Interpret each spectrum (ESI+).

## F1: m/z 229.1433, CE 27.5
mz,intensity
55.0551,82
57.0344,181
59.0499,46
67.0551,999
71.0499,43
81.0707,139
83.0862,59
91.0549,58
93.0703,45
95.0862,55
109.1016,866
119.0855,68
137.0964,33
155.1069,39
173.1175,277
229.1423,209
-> Ion C12H21O4+, likely [M+H]+ of C12H20O4; structure open. Confidence 0.96.
Peak assignments: 55.0551 = C4H7+; 57.0344 = C3H5O+; 59.0499 = C3H7O+; 67.0551 = C5H7+; 71.0499 = C4H7O+; 81.0707 = C6H9+; 83.0862 = C6H11+; 91.0549 = C7H7+; 93.0703 = C7H9+; 95.0862 = C7H11+; 109.1016 = C8H13+; 119.0855 = C9H11+; 173.1175 = C9H17O3+; 229.1423 = C12H21O4+ (precursor)

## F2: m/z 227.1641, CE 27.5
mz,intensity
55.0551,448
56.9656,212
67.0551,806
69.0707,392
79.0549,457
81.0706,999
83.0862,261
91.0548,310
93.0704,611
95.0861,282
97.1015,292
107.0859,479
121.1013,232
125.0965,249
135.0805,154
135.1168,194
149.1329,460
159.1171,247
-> Ion C13H23O3+, likely [M+H]+ of C13H22O3; structure open. Confidence 0.92.
Peak assignments: 55.0551 = C4H7+; 67.0551 = C5H7+; 69.0707 = C5H9+; 79.0549 = C6H7+; 81.0706 = C6H9+; 83.0862 = C6H11+; 91.0548 = C7H7+; 93.0704 = C7H9+; 95.0861 = C7H11+; 97.1015 = C7H13+; 107.0859 = C8H11+; 121.1013 = C9H13+; 125.0965 = C8H13O+; 135.1168 = C10H15+; 149.1329 = C11H17+; 159.1171 = C12H15+

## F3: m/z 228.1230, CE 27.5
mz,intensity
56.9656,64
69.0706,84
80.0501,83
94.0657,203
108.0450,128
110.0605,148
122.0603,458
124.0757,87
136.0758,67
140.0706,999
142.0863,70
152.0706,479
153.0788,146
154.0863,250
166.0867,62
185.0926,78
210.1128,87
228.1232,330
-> Ion C11H18NO4+, likely [M+H]+ of C11H17NO4; structure open. Confidence 0.84.
Peak assignments: 69.0706 = C5H9+; 80.0501 = C5H6N+; 94.0657 = C6H8N+; 108.0450 = C6H6NO+; 110.0605 = C6H8NO+; 122.0603 = C7H8NO+; 124.0757 = C7H10NO+; 136.0758 = C8H10NO+; 140.0706 = C7H10NO2+; 142.0863 = C7H12NO2+; 152.0706 = C8H10NO2+; 153.0788 = C8H11NO2+•; 154.0863 = C8H12NO2+; 166.0867 = C9H12NO2+; 210.1128 = C11H16NO3+; 228.1232 = C11H18NO4+ (precursor)

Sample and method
Organism listed for the study: Wisteria sinensis
Instrument: Q Exactive
Dataset: Reference metabolome of Wisteria sinensis, several tissues, redundant spectra removed
